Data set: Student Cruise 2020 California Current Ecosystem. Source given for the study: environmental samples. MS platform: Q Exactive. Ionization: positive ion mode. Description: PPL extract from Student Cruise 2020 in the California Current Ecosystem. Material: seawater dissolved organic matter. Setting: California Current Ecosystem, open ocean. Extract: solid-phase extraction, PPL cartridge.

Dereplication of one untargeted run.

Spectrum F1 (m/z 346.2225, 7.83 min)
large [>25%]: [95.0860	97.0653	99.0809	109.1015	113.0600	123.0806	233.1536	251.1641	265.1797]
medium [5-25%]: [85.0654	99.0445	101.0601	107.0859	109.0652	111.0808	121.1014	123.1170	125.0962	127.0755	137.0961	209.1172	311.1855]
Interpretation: Ion C17H32NO6+, likely [M+NH4]+ of C17H28O6; structure open.
Peaks:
m/z 311.1855 C17H27O5+ (loss of H2O + NH3)
m/z 265.1797 C16H25O3+ (loss of CH7NO3)
m/z 251.1641 C15H23O3+ (loss of C2H9NO3)
m/z 233.1536 C15H21O2+ (loss of C2H11NO4)
m/z 127.0755 C7H11O2+
m/z 113.0600 C6H9O2+
m/z 111.0808 C7H11O+
m/z 109.1015 C8H13+
m/z 109.0652 C7H9O+
m/z 107.0859 C8H11+
m/z 101.0601 C5H9O2+
m/z 99.0809 C6H11O+
m/z 99.0445 C5H7O2+
m/z 97.0653 C6H9O+
m/z 95.0860 C7H11+
m/z 85.0654 C5H9O+

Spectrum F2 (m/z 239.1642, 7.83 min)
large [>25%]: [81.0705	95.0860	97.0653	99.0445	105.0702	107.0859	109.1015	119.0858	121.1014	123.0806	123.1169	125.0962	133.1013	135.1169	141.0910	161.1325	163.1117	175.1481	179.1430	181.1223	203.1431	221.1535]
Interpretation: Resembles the [M+H]+ spectrum of Walleminone (C=C1CC(O)C(O)C(C)C(=O)CC2C1CC2(C)C, m/z 253.1798); the precursor differs by -CH2. That gives C14H22O3 ([M+H]+). Probably one CH2 fewer (demethylated form or lower homolog); the site is not known. The formula is firmer than the structure.
Peaks:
m/z 221.1535 C14H21O2+ (loss of H2O)
m/z 203.1431 C14H19O+ (loss of 2 H2O)
m/z 181.1223 C11H17O2+ (loss of C3H6O)
m/z 179.1430 C12H19O+ (loss of C2H4O2)
m/z 175.1481 C13H19+ (loss of CH2O2 + H2O)
m/z 163.1117 C11H15O+ (loss of C3H8O2)
m/z 161.1325 C12H17+ (loss of C2H6O3)
m/z 141.0910 C8H13O2+ (loss of C6H10O)
m/z 119.0858 C9H11+ (loss of C5H12O3)
m/z 109.1015 C8H13+ (loss of C6H10O3)
m/z 107.0859 C8H11+ (loss of C6H12O3)
m/z 105.0702 C8H9+ (loss of C6H14O3)
m/z 99.0445 C5H7O2+ (loss of C9H16O)
m/z 97.0653 C6H9O+ (loss of C8H14O2)
m/z 95.0860 C7H11+ (loss of C7H12O3)
m/z 81.0705 C6H9+ (loss of C8H14O3)

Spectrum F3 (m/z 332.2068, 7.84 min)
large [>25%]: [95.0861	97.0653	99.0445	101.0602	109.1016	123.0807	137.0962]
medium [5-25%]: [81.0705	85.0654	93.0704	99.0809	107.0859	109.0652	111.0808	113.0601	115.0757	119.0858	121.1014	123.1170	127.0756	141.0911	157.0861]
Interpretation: Ion formula C16H30NO6+; adduct and structure open.
Peaks:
m/z 157.0861 C8H13O3+ (loss of C8H17NO3)
m/z 141.0911 C8H13O2+ (loss of C8H17NO4)
m/z 127.0756 C7H11O2+
m/z 119.0858 C9H11+
m/z 115.0757 C6H11O2+
m/z 113.0601 C6H9O2+
m/z 111.0808 C7H11O+
m/z 109.1016 C8H13+
m/z 109.0652 C7H9O+
m/z 107.0859 C8H11+
m/z 101.0602 C5H9O2+
m/z 99.0809 C6H11O+
m/z 99.0445 C5H7O2+
m/z 97.0653 C6H9O+
m/z 95.0861 C7H11+
m/z 93.0704 C7H9+
m/z 85.0654 C5H9O+
m/z 81.0705 C6H9+

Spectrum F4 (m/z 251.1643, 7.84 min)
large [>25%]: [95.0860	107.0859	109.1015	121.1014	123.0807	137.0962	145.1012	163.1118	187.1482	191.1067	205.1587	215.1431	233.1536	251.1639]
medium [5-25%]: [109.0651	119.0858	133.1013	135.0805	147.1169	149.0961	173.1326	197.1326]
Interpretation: Ion formula C15H23O3+; adduct and structure open.
Peaks:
m/z 251.1639 C15H23O3+ (precursor)
m/z 233.1536 C15H21O2+ (loss of H2O)
m/z 215.1431 C15H19O+ (loss of 2 H2O)
m/z 205.1587 C14H21O+ (loss of CH2O2)
m/z 197.1326 C15H17+ (loss of 3 H2O)
m/z 191.1067 C12H15O2+ (loss of C3H8O)
m/z 187.1482 C14H19+ (loss of CH2O2 + H2O)
m/z 173.1326 C13H17+ (loss of C2H6O3)
m/z 163.1118 C11H15O+ (loss of C4H8O2)
m/z 149.0961 C10H13O+ (loss of C5H10O2)
m/z 145.1012 C11H13+ (loss of C4H10O3)
m/z 135.0805 C9H11O+ (loss of C6H12O2)
m/z 119.0858 C9H11+ (loss of C6H12O3)
m/z 109.1015 C8H13+ (loss of C7H10O3)
m/z 109.0651 C7H9O+ (loss of C8H14O2)
m/z 107.0859 C8H11+ (loss of C7H12O3)
m/z 95.0860 C7H11+ (loss of C8H12O3)

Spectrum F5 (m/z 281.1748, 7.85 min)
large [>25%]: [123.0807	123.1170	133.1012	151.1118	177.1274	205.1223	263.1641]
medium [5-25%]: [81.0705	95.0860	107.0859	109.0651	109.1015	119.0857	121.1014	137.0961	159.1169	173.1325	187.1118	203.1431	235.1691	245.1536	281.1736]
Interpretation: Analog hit: Dihydroartemisinin | CC1CCC2C(C)C(O)OC3OC4(C)CCC1C32OO4 | [M+H-H2O]+ | delta +14.0157 | +CH2. Ion formula C16H25O4+. The scaffold is a hypothesis.
Peaks:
m/z 281.1736 C16H25O4+ (precursor)
m/z 263.1641 C16H23O3+ (loss of H2O)
m/z 245.1536 C16H21O2+ (loss of 2 H2O)
m/z 235.1691 C15H23O2+ (loss of CH2O2)
m/z 205.1223 C13H17O2+ (loss of C3H8O2)
m/z 203.1431 C14H19O+ (loss of C2H6O3)
m/z 187.1118 C13H15O+ (loss of C3H10O3)
m/z 177.1274 C12H17O+ (loss of C4H8O3)
m/z 159.1169 C12H15+ (loss of C4H10O4)
m/z 119.0857 C9H11+ (loss of C7H14O4)
m/z 109.1015 C8H13+ (loss of C8H12O4)
m/z 109.0651 C7H9O+ (loss of C9H16O3)
m/z 107.0859 C8H11+ (loss of C8H14O4)
m/z 95.0860 C7H11+ (loss of C9H14O4)
m/z 81.0705 C6H9+

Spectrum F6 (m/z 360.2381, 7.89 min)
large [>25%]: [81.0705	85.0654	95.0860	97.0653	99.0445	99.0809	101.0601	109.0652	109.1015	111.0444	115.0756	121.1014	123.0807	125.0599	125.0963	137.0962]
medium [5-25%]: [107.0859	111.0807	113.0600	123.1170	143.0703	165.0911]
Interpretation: Ion formula C18H34NO6+; adduct and structure open.
Peaks:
m/z 165.0911 C10H13O2+ (loss of C8H21NO4)
m/z 143.0703 C7H11O3+
m/z 125.0599 C7H9O2+
m/z 115.0756 C6H11O2+
m/z 113.0600 C6H9O2+
m/z 111.0807 C7H11O+
m/z 111.0444 C6H7O2+
m/z 109.1015 C8H13+
m/z 109.0652 C7H9O+
m/z 107.0859 C8H11+
m/z 101.0601 C5H9O2+
m/z 99.0809 C6H11O+
m/z 99.0445 C5H7O2+
m/z 97.0653 C6H9O+
m/z 95.0860 C7H11+
m/z 85.0654 C5H9O+
m/z 81.0705 C6H9+

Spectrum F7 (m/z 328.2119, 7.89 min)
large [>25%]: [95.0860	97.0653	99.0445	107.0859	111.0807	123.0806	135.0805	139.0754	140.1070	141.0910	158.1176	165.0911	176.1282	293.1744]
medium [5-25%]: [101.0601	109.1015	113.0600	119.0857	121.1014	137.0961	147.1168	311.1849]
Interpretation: Ion formula C17H30NO5+; adduct and structure open.
Peaks:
m/z 176.1282 C8H18NO3+ (loss of C9H12O2)
m/z 165.0911 C10H13O2+ (loss of C7H17NO3)
m/z 158.1176 C8H16NO2+ (loss of C9H14O3)
m/z 141.0910 C8H13O2+ (loss of C9H17NO3)
m/z 135.0805 C9H11O+ (loss of C8H19NO4)
m/z 119.0857 C9H11+
m/z 113.0600 C6H9O2+
m/z 111.0807 C7H11O+
m/z 109.1015 C8H13+
m/z 107.0859 C8H11+
m/z 101.0601 C5H9O2+
m/z 99.0445 C5H7O2+
m/z 97.0653 C6H9O+
m/z 95.0860 C7H11+

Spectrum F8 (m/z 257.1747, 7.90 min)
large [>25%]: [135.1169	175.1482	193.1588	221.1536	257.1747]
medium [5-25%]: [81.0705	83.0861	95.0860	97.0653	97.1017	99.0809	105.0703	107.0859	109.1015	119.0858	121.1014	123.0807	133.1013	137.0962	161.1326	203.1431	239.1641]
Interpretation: Ion formula C14H25O4+; adduct and structure open. Likely class: Fatty Acyls.
Peaks:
m/z 257.1747 C14H25O4+ (precursor)
m/z 239.1641 C14H23O3+ (loss of H2O)
m/z 221.1536 C14H21O2+ (loss of 2 H2O)
m/z 203.1431 C14H19O+ (loss of 3 H2O)
m/z 193.1588 C13H21O+ (loss of CH2O2 + H2O)
m/z 175.1482 C13H19+ (loss of CH6O4)
m/z 161.1326 C12H17+ (loss of C2H8O4)
m/z 119.0858 C9H11+ (loss of C5H14O4)
m/z 109.1015 C8H13+ (loss of C6H12O4)
m/z 107.0859 C8H11+ (loss of C6H14O4)
m/z 105.0703 C8H9+ (loss of C6H16O4)
m/z 99.0809 C6H11O+ (loss of C8H14O3)
m/z 97.1017 C7H13+ (loss of C7H12O4)
m/z 97.0653 C6H9O+ (loss of C8H16O3)
m/z 95.0860 C7H11+ (loss of C7H14O4)
m/z 83.0861 C6H11+ (loss of C8H14O4)
m/z 81.0705 C6H9+ (loss of C8H16O4)

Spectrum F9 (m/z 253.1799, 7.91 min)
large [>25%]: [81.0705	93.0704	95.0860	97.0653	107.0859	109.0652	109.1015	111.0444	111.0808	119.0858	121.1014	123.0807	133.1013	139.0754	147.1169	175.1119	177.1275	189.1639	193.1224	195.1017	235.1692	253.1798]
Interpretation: Ion C15H25O3+, likely [M+H]+ of C15H24O3; structure open.
Peaks:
m/z 253.1798 C15H25O3+ (precursor)
m/z 235.1692 C15H23O2+ (loss of H2O)
m/z 195.1017 C11H15O3+ (loss of C4H10)
m/z 193.1224 C12H17O2+ (loss of C3H8O)
m/z 189.1639 C14H21+ (loss of CH2O2 + H2O)
m/z 177.1275 C12H17O+ (loss of C3H8O2)
m/z 175.1119 C12H15O+ (loss of C3H10O2)
m/z 119.0858 C9H11+ (loss of C6H14O3)
m/z 111.0808 C7H11O+ (loss of C8H14O2)
m/z 111.0444 C6H7O2+ (loss of C9H18O)
m/z 109.1015 C8H13+ (loss of C7H12O3)
m/z 109.0652 C7H9O+ (loss of C8H16O2)
m/z 107.0859 C8H11+ (loss of C7H14O3)
m/z 97.0653 C6H9O+ (loss of C9H16O2)
m/z 95.0860 C7H11+ (loss of C8H14O3)
m/z 93.0704 C7H9+ (loss of C8H16O3)
m/z 81.0705 C6H9+ (loss of C9H16O3)

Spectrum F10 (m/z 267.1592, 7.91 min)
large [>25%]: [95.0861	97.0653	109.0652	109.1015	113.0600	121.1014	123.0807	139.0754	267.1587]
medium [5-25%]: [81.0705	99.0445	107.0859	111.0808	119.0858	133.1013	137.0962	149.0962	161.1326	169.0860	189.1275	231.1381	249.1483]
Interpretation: Ion formula C15H23O4+; adduct and structure open.
Peaks:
m/z 267.1587 C15H23O4+ (precursor)
m/z 249.1483 C15H21O3+ (loss of H2O)
m/z 231.1381 C15H19O2+ (loss of 2 H2O)
m/z 189.1275 C13H17O+ (loss of C2H6O3)
m/z 169.0860 C9H13O3+ (loss of C6H10O)
m/z 161.1326 C12H17+ (loss of C3H6O4)
m/z 149.0962 C10H13O+ (loss of C5H10O3)
m/z 119.0858 C9H11+ (loss of C6H12O4)
m/z 113.0600 C6H9O2+ (loss of C9H14O2)
m/z 111.0808 C7H11O+ (loss of C8H12O3)
m/z 109.1015 C8H13+ (loss of C7H10O4)
m/z 109.0652 C7H9O+ (loss of C8H14O3)
m/z 107.0859 C8H11+ (loss of C7H12O4)
m/z 99.0445 C5H7O2+ (loss of C10H16O2)
m/z 97.0653 C6H9O+ (loss of C9H14O3)
m/z 95.0861 C7H11+ (loss of C8H12O4)
m/z 81.0705 C6H9+ (loss of C9H14O4)

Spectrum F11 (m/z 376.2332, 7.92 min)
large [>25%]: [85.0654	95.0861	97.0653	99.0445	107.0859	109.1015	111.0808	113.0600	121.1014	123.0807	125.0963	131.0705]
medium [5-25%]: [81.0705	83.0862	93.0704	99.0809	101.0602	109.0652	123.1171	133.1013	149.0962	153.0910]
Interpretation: Ion C18H34NO7+, likely [M+NH4]+ of C18H30O7; structure open.
Peaks:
m/z 153.0910 C9H13O2+
m/z 149.0962 C10H13O+
m/z 131.0705 C6H11O3+
m/z 113.0600 C6H9O2+
m/z 111.0808 C7H11O+
m/z 109.1015 C8H13+
m/z 109.0652 C7H9O+
m/z 107.0859 C8H11+
m/z 101.0602 C5H9O2+
m/z 99.0809 C6H11O+
m/z 99.0445 C5H7O2+
m/z 97.0653 C6H9O+
m/z 95.0861 C7H11+
m/z 93.0704 C7H9+
m/z 85.0654 C5H9O+
m/z 83.0862 C6H11+
m/z 81.0705 C6H9+

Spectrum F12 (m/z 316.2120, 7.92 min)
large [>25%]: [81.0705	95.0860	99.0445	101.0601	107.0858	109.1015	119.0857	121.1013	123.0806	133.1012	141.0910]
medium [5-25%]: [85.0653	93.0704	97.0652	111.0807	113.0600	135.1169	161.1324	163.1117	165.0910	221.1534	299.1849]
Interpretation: Ion formula C16H30NO5+; adduct and structure open.
Peaks:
m/z 221.1534 C14H21O2+ (loss of C2H9NO3)
m/z 165.0910 C10H13O2+ (loss of C6H17NO3)
m/z 163.1117 C11H15O+ (loss of C5H15NO4)
m/z 161.1324 C12H17+ (loss of C4H13NO5)
m/z 141.0910 C8H13O2+ (loss of C8H17NO3)
m/z 119.0857 C9H11+ (loss of C7H19NO5)
m/z 113.0600 C6H9O2+
m/z 111.0807 C7H11O+
m/z 109.1015 C8H13+
m/z 107.0858 C8H11+
m/z 101.0601 C5H9O2+
m/z 99.0445 C5H7O2+
m/z 97.0652 C6H9O+
m/z 95.0860 C7H11+
m/z 93.0704 C7H9+
m/z 85.0653 C5H9O+
m/z 81.0705 C6H9+

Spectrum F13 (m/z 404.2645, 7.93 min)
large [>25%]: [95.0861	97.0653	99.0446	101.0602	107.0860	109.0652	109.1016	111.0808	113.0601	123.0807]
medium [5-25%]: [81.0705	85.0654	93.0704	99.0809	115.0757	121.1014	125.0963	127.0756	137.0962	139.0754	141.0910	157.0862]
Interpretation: Ion C20H38NO7+, likely [M+NH4]+ of C20H34O7; structure open.
Peaks:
m/z 157.0862 C8H13O3+
m/z 141.0910 C8H13O2+
m/z 127.0756 C7H11O2+
m/z 115.0757 C6H11O2+
m/z 113.0601 C6H9O2+
m/z 111.0808 C7H11O+
m/z 109.1016 C8H13+
m/z 109.0652 C7H9O+
m/z 107.0860 C8H11+
m/z 101.0602 C5H9O2+
m/z 99.0809 C6H11O+
m/z 99.0446 C5H7O2+
m/z 97.0653 C6H9O+
m/z 95.0861 C7H11+
m/z 93.0704 C7H9+
m/z 85.0654 C5H9O+
m/z 81.0705 C6H9+

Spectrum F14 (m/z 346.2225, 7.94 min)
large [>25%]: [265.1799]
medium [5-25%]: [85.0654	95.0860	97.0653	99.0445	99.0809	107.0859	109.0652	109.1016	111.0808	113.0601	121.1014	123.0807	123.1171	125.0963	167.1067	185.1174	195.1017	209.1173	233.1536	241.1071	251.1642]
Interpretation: Ion C17H32NO6+, likely [M+NH4]+ of C17H28O6; structure open.
Peaks:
m/z 265.1799 C16H25O3+ (loss of CH7NO3)
m/z 251.1642 C15H23O3+ (loss of C2H9NO3)
m/z 233.1536 C15H21O2+ (loss of C2H11NO4)
m/z 185.1174 C10H17O3+ (loss of C7H15NO3)
m/z 167.1067 C10H15O2+ (loss of C7H17NO4)
m/z 113.0601 C6H9O2+
m/z 111.0808 C7H11O+
m/z 109.1016 C8H13+
m/z 109.0652 C7H9O+
m/z 107.0859 C8H11+
m/z 99.0809 C6H11O+
m/z 99.0445 C5H7O2+
m/z 97.0653 C6H9O+
m/z 95.0860 C7H11+
m/z 85.0654 C5H9O+

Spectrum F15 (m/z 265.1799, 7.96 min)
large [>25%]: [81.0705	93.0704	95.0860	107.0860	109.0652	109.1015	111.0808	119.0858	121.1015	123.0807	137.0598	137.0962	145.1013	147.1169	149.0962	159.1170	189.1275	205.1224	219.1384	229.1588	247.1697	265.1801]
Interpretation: Ion formula C16H25O3+; adduct and structure open.
Peaks:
m/z 265.1801 C16H25O3+ (precursor)
m/z 247.1697 C16H23O2+ (loss of H2O)
m/z 229.1588 C16H21O+ (loss of 2 H2O)
m/z 219.1384 C14H19O2+ (loss of C2H6O)
m/z 205.1224 C13H17O2+ (loss of C3H8O)
m/z 189.1275 C13H17O+ (loss of C3H8O2)
m/z 159.1170 C12H15+ (loss of C4H10O3)
m/z 149.0962 C10H13O+ (loss of C6H12O2)
m/z 145.1013 C11H13+ (loss of C5H12O3)
m/z 137.0598 C8H9O2+ (loss of C8H16O)
m/z 119.0858 C9H11+ (loss of C7H14O3)
m/z 111.0808 C7H11O+ (loss of C9H14O2)
m/z 109.1015 C8H13+ (loss of C8H12O3)
m/z 109.0652 C7H9O+ (loss of C9H16O2)
m/z 107.0860 C8H11+ (loss of C8H14O3)
m/z 95.0860 C7H11+ (loss of C9H14O3)
m/z 93.0704 C7H9+ (loss of C9H16O3)
m/z 81.0705 C6H9+ (loss of C10H16O3)

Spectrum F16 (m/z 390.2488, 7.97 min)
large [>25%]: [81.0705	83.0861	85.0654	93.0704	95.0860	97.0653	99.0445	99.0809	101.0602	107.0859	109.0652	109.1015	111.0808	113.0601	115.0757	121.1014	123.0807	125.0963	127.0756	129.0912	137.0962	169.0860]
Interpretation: Ion formula C19H36NO7+; adduct and structure open.
Peaks:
m/z 169.0860 C9H13O3+
m/z 129.0912 C7H13O2+
m/z 127.0756 C7H11O2+
m/z 115.0757 C6H11O2+
m/z 113.0601 C6H9O2+
m/z 111.0808 C7H11O+
m/z 109.1015 C8H13+
m/z 109.0652 C7H9O+
m/z 107.0859 C8H11+
m/z 101.0602 C5H9O2+
m/z 99.0809 C6H11O+
m/z 99.0445 C5H7O2+
m/z 97.0653 C6H9O+
m/z 95.0860 C7H11+
m/z 93.0704 C7H9+
m/z 85.0654 C5H9O+
m/z 83.0861 C6H11+
m/z 81.0705 C6H9+

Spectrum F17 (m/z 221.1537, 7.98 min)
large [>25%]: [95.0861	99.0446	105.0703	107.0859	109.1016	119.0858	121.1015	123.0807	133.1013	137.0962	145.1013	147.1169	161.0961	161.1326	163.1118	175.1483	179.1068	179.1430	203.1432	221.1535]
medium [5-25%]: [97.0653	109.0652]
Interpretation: Ion formula C14H21O2+; adduct and structure open.
Peaks:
m/z 221.1535 C14H21O2+ (precursor)
m/z 203.1432 C14H19O+ (loss of H2O)
m/z 179.1430 C12H19O+ (loss of C2H2O)
m/z 179.1068 C11H15O2+ (loss of C3H6)
m/z 175.1483 C13H19+ (loss of CH2O2)
m/z 163.1118 C11H15O+ (loss of C3H6O)
m/z 161.1326 C12H17+ (loss of C2H4O2)
m/z 161.0961 C11H13O+ (loss of C3H8O)
m/z 145.1013 C11H13+ (loss of C3H8O2)
m/z 119.0858 C9H11+ (loss of C5H10O2)
m/z 109.1016 C8H13+ (loss of C6H8O2)
m/z 109.0652 C7H9O+ (loss of C7H12O)
m/z 107.0859 C8H11+ (loss of C6H10O2)
m/z 105.0703 C8H9+ (loss of C6H12O2)
m/z 99.0446 C5H7O2+ (loss of C9H14)
m/z 97.0653 C6H9O+ (loss of C8H12O)
m/z 95.0861 C7H11+ (loss of C7H10O2)

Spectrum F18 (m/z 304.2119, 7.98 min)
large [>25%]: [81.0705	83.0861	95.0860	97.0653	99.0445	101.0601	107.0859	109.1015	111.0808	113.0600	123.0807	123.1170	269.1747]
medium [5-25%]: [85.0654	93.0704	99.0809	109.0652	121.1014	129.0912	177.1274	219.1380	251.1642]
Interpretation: Ion formula C15H30NO5+; adduct and structure open.
Peaks:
m/z 269.1747 C15H25O4+ (loss of H2O + NH3)
m/z 251.1642 C15H23O3+ (loss of 2 H2O + NH3)
m/z 219.1380 C14H19O2+ (loss of CH11NO3)
m/z 177.1274 C12H17O+ (loss of C3H13NO4)
m/z 129.0912 C7H13O2+ (loss of C8H17NO3)
m/z 113.0600 C6H9O2+ (loss of C9H21NO3)
m/z 111.0808 C7H11O+ (loss of C8H19NO4)
m/z 109.1015 C8H13+ (loss of C7H17NO5)
m/z 109.0652 C7H9O+ (loss of C8H21NO4)
m/z 107.0859 C8H11+ (loss of C7H19NO5)
m/z 101.0601 C5H9O2+
m/z 99.0809 C6H11O+
m/z 99.0445 C5H7O2+
m/z 97.0653 C6H9O+
m/z 95.0860 C7H11+
m/z 93.0704 C7H9+
m/z 85.0654 C5H9O+
m/z 83.0861 C6H11+
m/z 81.0705 C6H9+

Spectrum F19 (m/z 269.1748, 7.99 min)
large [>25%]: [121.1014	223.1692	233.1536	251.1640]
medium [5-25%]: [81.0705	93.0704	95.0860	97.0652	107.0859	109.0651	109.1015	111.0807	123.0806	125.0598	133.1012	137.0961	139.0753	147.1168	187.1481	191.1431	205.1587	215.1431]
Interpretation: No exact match. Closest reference: Valerenic acid, CC(=CC1CCC(C)C2CCC(C)=C12)C(=O)O ([M+H]+ 235.1693), shifted by +34.0055 (+H2O2). Likely C15H24O4, observed as [M+H]+. The scaffold is a hypothesis. Possibly an in-source product of F18.
Peaks:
m/z 251.1640 C15H23O3+ (loss of H2O)
m/z 233.1536 C15H21O2+ (loss of 2 H2O)
m/z 223.1692 C14H23O2+ (loss of CH2O2)
m/z 125.0598 C7H9O2+ (loss of C8H16O2)
m/z 111.0807 C7H11O+ (loss of C8H14O3)
m/z 109.1015 C8H13+ (loss of C7H12O4)
m/z 109.0651 C7H9O+ (loss of C8H16O3)
m/z 107.0859 C8H11+ (loss of C7H14O4)
m/z 97.0652 C6H9O+ (loss of C9H16O3)
m/z 95.0860 C7H11+ (loss of C8H14O4)
m/z 93.0704 C7H9+ (loss of C8H16O4)
m/z 81.0705 C6H9+ (loss of C9H16O4)

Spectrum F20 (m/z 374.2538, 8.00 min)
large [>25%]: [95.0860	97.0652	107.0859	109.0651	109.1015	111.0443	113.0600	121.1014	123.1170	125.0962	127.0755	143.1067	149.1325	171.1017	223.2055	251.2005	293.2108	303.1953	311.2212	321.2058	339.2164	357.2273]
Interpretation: Ion C19H36NO6+, likely [M+NH4]+ of C19H32O6; structure open.
Peaks:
m/z 357.2273 C19H33O6+ (loss of NH3)
m/z 303.1953 C19H27O3+ (loss of H9NO3)
m/z 251.2005 C16H27O2+ (loss of C3H9NO4)
m/z 223.2055 C15H27O+ (loss of C4H9NO5)
m/z 171.1017 C9H15O3+
m/z 149.1325 C11H17+
m/z 143.1067 C8H15O2+
m/z 127.0755 C7H11O2+
m/z 113.0600 C6H9O2+
m/z 111.0443 C6H7O2+
m/z 109.1015 C8H13+
m/z 109.0651 C7H9O+
m/z 107.0859 C8H11+
m/z 97.0652 C6H9O+
m/z 95.0860 C7H11+

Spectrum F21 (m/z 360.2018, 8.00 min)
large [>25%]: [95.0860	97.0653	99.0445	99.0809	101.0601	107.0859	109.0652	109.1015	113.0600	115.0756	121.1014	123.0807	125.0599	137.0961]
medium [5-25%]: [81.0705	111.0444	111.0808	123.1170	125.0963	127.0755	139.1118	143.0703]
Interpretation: Ion C17H30NO7+, likely [M+NH4]+ of C17H26O7; structure open.
Peaks:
m/z 143.0703 C7H11O3+
m/z 139.1118 C9H15O+
m/z 127.0755 C7H11O2+
m/z 125.0599 C7H9O2+
m/z 115.0756 C6H11O2+
m/z 113.0600 C6H9O2+
m/z 111.0808 C7H11O+
m/z 111.0444 C6H7O2+
m/z 109.1015 C8H13+
m/z 109.0652 C7H9O+
m/z 107.0859 C8H11+
m/z 101.0601 C5H9O2+
m/z 99.0809 C6H11O+
m/z 99.0445 C5H7O2+
m/z 97.0653 C6H9O+
m/z 95.0860 C7H11+
m/z 81.0705 C6H9+

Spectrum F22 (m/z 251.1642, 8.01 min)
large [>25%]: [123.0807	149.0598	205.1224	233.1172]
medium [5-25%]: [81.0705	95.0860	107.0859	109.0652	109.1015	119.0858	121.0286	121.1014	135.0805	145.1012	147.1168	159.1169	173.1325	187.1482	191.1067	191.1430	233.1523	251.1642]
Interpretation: Ion C15H23O3+, likely [M+H]+ of C15H22O3; structure open.
Peaks:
m/z 251.1642 C15H23O3+ (precursor)
m/z 205.1224 C13H17O2+ (loss of C2H6O)
m/z 191.1430 C13H19O+ (loss of C2H4O2)
m/z 191.1067 C12H15O2+ (loss of C3H8O)
m/z 187.1482 C14H19+ (loss of CH2O2 + H2O)
m/z 173.1325 C13H17+ (loss of C2H6O3)
m/z 159.1169 C12H15+ (loss of C3H8O3)
m/z 149.0598 C9H9O2+ (loss of C6H14O)
m/z 145.1012 C11H13+ (loss of C4H10O3)
m/z 135.0805 C9H11O+ (loss of C6H12O2)
m/z 121.0286 C7H5O2+ (loss of C8H18O)
m/z 119.0858 C9H11+ (loss of C6H12O3)
m/z 109.1015 C8H13+ (loss of C7H10O3)
m/z 109.0652 C7H9O+ (loss of C8H14O2)
m/z 107.0859 C8H11+ (loss of C7H12O3)
m/z 95.0860 C7H11+ (loss of C8H12O3)
m/z 81.0705 C6H9+ (loss of C9H14O3)

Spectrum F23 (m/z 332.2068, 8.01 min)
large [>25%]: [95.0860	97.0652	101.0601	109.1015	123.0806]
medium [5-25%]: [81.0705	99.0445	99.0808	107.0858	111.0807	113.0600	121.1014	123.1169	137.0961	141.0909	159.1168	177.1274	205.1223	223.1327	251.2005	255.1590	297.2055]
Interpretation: Ion formula C16H30NO6+; adduct and structure open.
Peaks:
m/z 255.1590 C14H23O4+ (loss of C2H7NO2)
m/z 223.1327 C13H19O3+ (loss of C3H11NO3)
m/z 205.1223 C13H17O2+ (loss of C3H13NO4)
m/z 177.1274 C12H17O+ (loss of C4H13NO5)
m/z 159.1168 C12H15+ (loss of C4H15NO6)
m/z 141.0909 C8H13O2+ (loss of C8H17NO4)
m/z 113.0600 C6H9O2+
m/z 111.0807 C7H11O+
m/z 109.1015 C8H13+
m/z 107.0858 C8H11+
m/z 101.0601 C5H9O2+
m/z 99.0808 C6H11O+
m/z 99.0445 C5H7O2+
m/z 97.0652 C6H9O+
m/z 95.0860 C7H11+
m/z 81.0705 C6H9+

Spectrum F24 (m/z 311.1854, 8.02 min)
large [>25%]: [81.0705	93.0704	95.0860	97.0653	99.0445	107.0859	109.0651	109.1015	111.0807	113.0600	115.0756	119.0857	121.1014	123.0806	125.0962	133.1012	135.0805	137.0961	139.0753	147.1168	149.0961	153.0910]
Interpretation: Ion formula C17H27O5+; adduct and structure open.
Peaks:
m/z 153.0910 C9H13O2+ (loss of C8H14O3)
m/z 149.0961 C10H13O+ (loss of C7H14O4)
m/z 135.0805 C9H11O+ (loss of C8H16O4)
m/z 119.0857 C9H11+ (loss of C8H16O5)
m/z 115.0756 C6H11O2+ (loss of C11H16O3)
m/z 113.0600 C6H9O2+ (loss of C11H18O3)
m/z 111.0807 C7H11O+
m/z 109.1015 C8H13+
m/z 109.0651 C7H9O+
m/z 107.0859 C8H11+
m/z 99.0445 C5H7O2+
m/z 97.0653 C6H9O+
m/z 95.0860 C7H11+
m/z 93.0704 C7H9+
m/z 81.0705 C6H9+

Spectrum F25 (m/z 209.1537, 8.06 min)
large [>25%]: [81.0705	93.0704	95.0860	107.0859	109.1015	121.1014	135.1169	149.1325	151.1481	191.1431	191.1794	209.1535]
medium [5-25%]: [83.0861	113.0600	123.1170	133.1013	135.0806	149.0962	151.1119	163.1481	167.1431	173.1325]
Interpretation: Ion formula C13H21O2+; adduct and structure open.
Peaks:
m/z 209.1535 C13H21O2+ (precursor)
m/z 191.1431 C13H19O+ (loss of H2O)
m/z 173.1325 C13H17+ (loss of 2 H2O)
m/z 167.1431 C11H19O+ (loss of C2H2O)
m/z 163.1481 C12H19+ (loss of CH2O2)
m/z 151.1481 C11H19+ (loss of C2H2O2)
m/z 151.1119 C10H15O+ (loss of C3H6O)
m/z 149.1325 C11H17+ (loss of C2H4O2)
m/z 149.0962 C10H13O+ (loss of C3H8O)
m/z 135.0806 C9H11O+ (loss of C4H10O)
m/z 113.0600 C6H9O2+ (loss of C7H12)
m/z 109.1015 C8H13+ (loss of C5H8O2)
m/z 107.0859 C8H11+ (loss of C5H10O2)
m/z 95.0860 C7H11+ (loss of C6H10O2)
m/z 93.0704 C7H9+ (loss of C6H12O2)
m/z 83.0861 C6H11+ (loss of C7H10O2)
m/z 81.0705 C6H9+ (loss of C7H12O2)
